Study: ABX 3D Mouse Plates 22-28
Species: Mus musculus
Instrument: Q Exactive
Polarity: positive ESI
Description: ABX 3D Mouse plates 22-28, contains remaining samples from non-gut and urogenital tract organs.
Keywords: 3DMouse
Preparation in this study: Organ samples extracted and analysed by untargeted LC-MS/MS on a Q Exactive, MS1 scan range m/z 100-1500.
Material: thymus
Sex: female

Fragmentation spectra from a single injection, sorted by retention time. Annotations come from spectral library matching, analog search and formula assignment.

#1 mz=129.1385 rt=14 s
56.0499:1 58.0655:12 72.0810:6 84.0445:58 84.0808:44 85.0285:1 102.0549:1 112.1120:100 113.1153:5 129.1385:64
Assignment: The ion is C7H17N2+. May be an in-source fragment.
Annotated peaks: 129.1385 precursor; 112.1120 C7H14N+ loss of NH3; 84.0808 C5H10N+ loss of C2H7N; 72.0810 C4H10N+ loss of C3H7N; 58.0655 C3H8N+ loss of C4H9N

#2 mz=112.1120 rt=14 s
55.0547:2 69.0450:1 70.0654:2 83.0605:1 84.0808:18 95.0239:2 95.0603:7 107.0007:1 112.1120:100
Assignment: The ion is C7H14N+. May be an in-source fragment.
Annotated peaks: 112.1120 precursor; 84.0808 C5H10N+ loss of C2H4; 70.0654 C4H8N+ loss of C3H6; 55.0547 C4H7+ loss of C3H7N

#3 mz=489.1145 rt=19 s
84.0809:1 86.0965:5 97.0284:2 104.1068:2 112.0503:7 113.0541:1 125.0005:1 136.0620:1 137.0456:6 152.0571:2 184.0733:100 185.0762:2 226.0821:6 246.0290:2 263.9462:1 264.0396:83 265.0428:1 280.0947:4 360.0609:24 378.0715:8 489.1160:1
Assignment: Citicoline, C14H26N4O11P2, [M+H]+, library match (level 2). SMILES C[N+](C)(C)CCOP(=O)([O-])OP(=O)(O)OCC1OC(n2ccc(N)nc2=O)C(O)C1O.
Annotated peaks: 489.1160 precursor; 360.0609 C10H20NO9P2+; 280.0947 C10H19NO6P+; 226.0821 C9H12N3O4+; 184.0733 C5H15NO4P+ phosphocholine head group; 112.0503 C4H6N3O+; 104.1068 C5H14NO+ choline; 97.0284 C5H5O2+; 86.0965 C5H12N+

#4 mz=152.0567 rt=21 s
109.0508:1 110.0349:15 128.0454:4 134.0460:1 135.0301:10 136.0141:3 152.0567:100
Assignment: Neutral formula C5H5N5O ([M+H]+); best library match guanine, SMILES Nc1nc(=O)c2[nH]cnc2[nH]1.
Annotated peaks: 152.0567 precursor; 135.0301 C5H3N4O+ loss of NH3; 134.0460 C5H4N5+ loss of H2O; 110.0349 C4H4N3O+ loss of CH2N2; 109.0508 C4H5N4+ loss of HNCO

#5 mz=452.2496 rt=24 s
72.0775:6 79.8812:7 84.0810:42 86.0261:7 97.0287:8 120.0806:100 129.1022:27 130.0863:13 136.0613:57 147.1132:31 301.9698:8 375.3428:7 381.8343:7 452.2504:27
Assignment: C21H34N5O6+; most likely C21H33N5O6 as [M+H]+. No structure assigned.
Annotated peaks: 452.2504 precursor; 147.1132 C6H15N2O2+; 130.0863 C6H12NO2+; 129.1022 C6H13N2O+; 120.0806 C8H10N+; 97.0287 C5H5O2+; 84.0810 C5H10N+
Possible structures for C21H33N5O6 [M+H]+ (probability): 22% CC(N)C(=O)NC(CO)C(=O)NC(Cc1ccccc1)C(=O)NC(CCCCN)C(=O)O (in silico); 78% not listed

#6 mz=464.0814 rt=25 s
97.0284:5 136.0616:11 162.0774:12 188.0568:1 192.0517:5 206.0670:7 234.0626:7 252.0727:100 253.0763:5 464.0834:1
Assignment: Neutral formula C14H18N5O11P ([M+H]+); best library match 2-[[9-[(2S,3S,4R,5R)-3,4-dihydroxy-5-(phosphonooxymethyl)oxolan-2-yl]purin-6-yl]amino]butanedioic acid, SMILES O=C(O)CC(Nc1ncnc2c1ncn2C1OC(COP(=O)(O)O)C(O)C1O)C(=O)O.
Annotated peaks: 464.0834 precursor; 252.0727 C9H10N5O4+; 234.0626 C9H8N5O3+; 192.0517 C7H6N5O2+; 188.0568 C8H6N5O+; 162.0774 C7H8N5+; 136.0616 C5H6N5+ protonated adenine; 97.0284 C5H5O2+

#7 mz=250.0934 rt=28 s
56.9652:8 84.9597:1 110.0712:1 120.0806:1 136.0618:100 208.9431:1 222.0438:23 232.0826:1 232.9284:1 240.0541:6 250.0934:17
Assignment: The ion is C10H12N5O3+. This ion alone may not settle the call.
Annotated peaks: 250.0934 precursor; 136.0618 C5H6N5+

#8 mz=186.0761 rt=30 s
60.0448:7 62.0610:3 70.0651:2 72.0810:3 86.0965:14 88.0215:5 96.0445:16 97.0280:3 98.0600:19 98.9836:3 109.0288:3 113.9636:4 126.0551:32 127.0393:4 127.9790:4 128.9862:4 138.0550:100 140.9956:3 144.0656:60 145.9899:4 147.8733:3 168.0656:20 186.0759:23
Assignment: The ion is C8H12NO4+.
Annotated peaks: 186.0759 precursor; 168.0656 C8H10NO3+ loss of H2O; 144.0656 C6H10NO3+ loss of C2H2O; 138.0550 C7H8NO2+ loss of CH4O2; 127.0393 C6H7O3+ loss of C2H5NO; 126.0551 C6H8NO2+ loss of C2H4O2; 98.0600 C5H8NO+ loss of C3H4O3; 96.0445 C5H6NO+ loss of C3H6O3; 86.0965 C5H12N+ loss of C3O4; 60.0448 C2H6NO+
Possible structures (probability): 30% N-acetylglucosamine, CC(=O)NC1C(O)OC(CO)C(O)C1O as [M+H-2H2O]+; 13% N-Acetyl-D-Mannosamine, CC(=O)NC(C=O)C(O)C(O)C(O)CO as [M+H-2H2O]+; 9% CC(=O)NC1C2OCC(O2)C(O)C1O as [M+H-H2O]+; 8% 2-Acetamidoglucal, CC(=O)NC1=COC(CO)C(O)C1O as [M+H-H2O]+; 6% CC(=O)NC1=CC(O)C(CO)OC1O as [M+H-H2O]+; 34% not listed

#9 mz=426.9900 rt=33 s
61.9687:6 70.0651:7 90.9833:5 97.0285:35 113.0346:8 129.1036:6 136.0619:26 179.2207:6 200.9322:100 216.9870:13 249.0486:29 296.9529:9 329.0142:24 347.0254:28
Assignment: Tentative: Uridine 5'-diphosphate (C9H14N2O12P2, [M+Na]+), OC1C(O)C(COP(=O)(O)OP(=O)(O)O)OC1n1ccc(O)nc1=O, or a close isomer.
Annotated peaks: 347.0254 C9H13N2NaO9P+ loss of HPO3; 329.0142 C9H11N2NaO8P+ loss of H3PO4; 216.9870 C5H7NaO6P+; 113.0346 C4H5N2O2+; 97.0285 C5H5O2+

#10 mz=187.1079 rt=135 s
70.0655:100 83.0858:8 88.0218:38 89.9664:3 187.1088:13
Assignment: C8H15N2O3+; most likely C8H14N2O3 as [M+H]+. No structure assigned.
Annotated peaks: 187.1088 precursor; 83.0858 C6H11+; 70.0655 C4H8N+
Possible structures for C8H14N2O3 [M+H]+ (probability): 41% H-pro-ala-oh, CC(NC(=O)C1CCCN1)C(=O)O; 59% not listed

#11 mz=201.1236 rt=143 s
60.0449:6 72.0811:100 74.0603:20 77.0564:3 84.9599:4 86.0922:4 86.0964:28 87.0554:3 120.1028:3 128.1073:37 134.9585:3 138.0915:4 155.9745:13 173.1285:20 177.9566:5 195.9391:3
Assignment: The ion is C9H17N2O3+. Likely class: Carboxylic acids and derivatives.
Annotated peaks: 173.1285 C8H17N2O2+ loss of CO; 138.0915 C8H12NO+ loss of CH5NO2; 128.1073 C7H14NO+ loss of C2H3NO2; 86.0964 C5H12N+; 74.0603 C3H8NO+; 72.0811 C4H10N+; 60.0449 C2H6NO+
Possible structures for C9H16N2O3 [M+H]+ (probability): 18% 3-[(1R)-1-hydroxyethyl]-6-propan-2-ylpiperazine-2,5-dione, CC(C)C1NC(=O)C(C(C)O)NC1=O; 82% not listed

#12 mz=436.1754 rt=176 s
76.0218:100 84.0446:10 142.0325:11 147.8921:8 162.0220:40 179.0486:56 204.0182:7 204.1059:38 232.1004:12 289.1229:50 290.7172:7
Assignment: C17H30N3O8S+; most likely C17H29N3O8S as [M+H]+. No structure assigned.
Annotated peaks: 289.1229 C12H21N2O4S+; 232.1004 C10H18NO3S+; 204.1059 C9H18NO2S+; 204.0182 C3H10NO7S+; 162.0220 C5H8NO3S+; 142.0325 C6H8NOS+; 84.0446 C4H6NO+; 76.0218 C2H6NS+
Possible structures for C17H29N3O8S [M+H]+ (probability): 30% CCCC(O)C(CC=O)SCC(NC(=O)CCC(N)C(=O)O)C(=O)NCC(=O)O; 3% CCCCCC(O)C(=O)NC(CCC(=O)NC(CS)C(=O)NCC(=O)O)C(=O)O (in silico); 67% not listed

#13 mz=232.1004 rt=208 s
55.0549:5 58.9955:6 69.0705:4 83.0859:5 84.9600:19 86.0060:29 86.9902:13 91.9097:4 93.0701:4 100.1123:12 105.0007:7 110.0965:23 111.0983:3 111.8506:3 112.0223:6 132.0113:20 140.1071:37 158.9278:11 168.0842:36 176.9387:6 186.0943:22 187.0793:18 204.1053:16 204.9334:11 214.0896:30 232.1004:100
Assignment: Best ion formula, uncertain: C10H18NO3S+.
Annotated peaks: 232.1004 precursor; 214.0896 C10H16NO2S+ loss of H2O; 204.1053 C9H18NO2S+ loss of CO; 187.0793 C9H15O2S+ loss of CH3NO; 186.0943 C9H16NOS+ loss of CH2O2; 168.0842 C9H14NS+ loss of CH2O2 + H2O; 140.1071 C8H14NO+ loss of C2H4O2S; 132.0113 C4H6NO2S+; 112.0223 C5H6NS+; 110.0965 C7H12N+; 105.0007 C3H5O2S+; 100.1123 C6H14N+; 93.0701 C7H9+; 86.9902 C3H3OS+; 86.0060 C3H4NS+; 83.0859 C6H11+; 69.0705 C5H9+; 58.9955 C2H3S+; 55.0549 C4H7+
Possible structures for C10H17NO3S [M+H]+ (probability): 17% CCCCCC(=O)C1NC(C(=O)O)CS1 (in silico); 83% not listed

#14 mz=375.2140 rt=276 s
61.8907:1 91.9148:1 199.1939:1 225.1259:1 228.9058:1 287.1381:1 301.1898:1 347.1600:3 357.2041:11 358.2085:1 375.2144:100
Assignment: C20H32NaO5+; most likely C20H32O5 as [M+Na]+. No structure assigned.
Annotated peaks: 375.2144 precursor; 357.2041 C20H30NaO4+ loss of H2O; 225.1259 C14H18NaO+
Possible structures for C20H32O5 [M+Na]+ (probability): 48% Prostaglandin E2, CCCCCC(O)C=CC1C(O)CC(=O)C1CC=CCCCC(=O)O; 20% PGI2, CCCCCC(O)C=CC1C(O)CC2OC(=CCCCC(=O)O)CC21; 15% PGD2 (LMFA03010004), CCCCCC(O)C=CC1C(=O)CC(O)C1CC=CCCCC(=O)O; 17% not listed

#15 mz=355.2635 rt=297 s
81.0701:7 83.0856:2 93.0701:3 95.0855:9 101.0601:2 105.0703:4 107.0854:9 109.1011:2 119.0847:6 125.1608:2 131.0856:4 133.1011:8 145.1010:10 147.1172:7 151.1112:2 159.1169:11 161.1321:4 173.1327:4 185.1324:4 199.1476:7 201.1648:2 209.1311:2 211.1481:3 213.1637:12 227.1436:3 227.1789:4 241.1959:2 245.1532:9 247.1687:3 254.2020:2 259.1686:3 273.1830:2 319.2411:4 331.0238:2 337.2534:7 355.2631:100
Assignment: The ion is C24H35O2+.
Annotated peaks: 355.2631 precursor; 337.2534 C24H33O+ loss of H2O; 319.2411 C24H31+ loss of 2 H2O; 259.1686 C17H23O2+ loss of C7H12; 254.2020 C19H26+•; 247.1687 C16H23O2+; 245.1532 C16H21O2+; 241.1959 C18H25+; 227.1789 C17H23+; 227.1436 C16H19O+; 213.1637 C16H21+; 211.1481 C16H19+; 201.1648 C15H21+; 199.1476 C15H19+; 185.1324 C14H17+; 173.1327 C13H17+; 161.1321 C12H17+; 159.1169 C12H15+; 151.1112 C10H15O+; 147.1172 C11H15+; 145.1010 C11H13+; 133.1011 C10H13+; 131.0856 C10H11+; 119.0847 C9H11+; 109.1011 C8H13+; 107.0854 C8H11+; 105.0703 C8H9+; 101.0601 C5H9O2+; 95.0855 C7H11+; 93.0701 C7H9+; 83.0856 C6H11+; 81.0701 C6H9+

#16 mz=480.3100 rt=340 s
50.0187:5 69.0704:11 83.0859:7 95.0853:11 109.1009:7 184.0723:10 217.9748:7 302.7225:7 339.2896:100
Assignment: The ion is C23H47NO7P+.
Annotated peaks: 339.2896 C21H39O3+; 184.0723 C9H12O4+•; 109.1009 C8H13+; 95.0853 C7H11+; 83.0859 C6H11+; 69.0704 C5H9+

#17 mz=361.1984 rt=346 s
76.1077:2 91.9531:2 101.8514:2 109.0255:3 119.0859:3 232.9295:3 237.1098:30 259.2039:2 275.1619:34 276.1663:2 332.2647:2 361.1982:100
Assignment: C19H30NaO5+; most likely C19H30O5 as [M+Na]+. No structure assigned.
Annotated peaks: 361.1982 precursor; 275.1619 C15H24NaO3+ loss of C4H6O2; 259.2039 C16H28NaO+; 237.1098 C11H18NaO4+; 119.0859 C9H11+; 109.0255 C4H6NaO2+

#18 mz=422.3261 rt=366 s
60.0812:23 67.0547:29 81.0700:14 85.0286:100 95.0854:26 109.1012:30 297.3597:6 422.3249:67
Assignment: The ion is C25H44NO4+.
Annotated peaks: 422.3249 precursor; 109.1012 C8H13+; 95.0854 C7H11+; 85.0286 C4H5O2+; 81.0700 C6H9+; 67.0547 C5H7+; 60.0812 C3H10N+
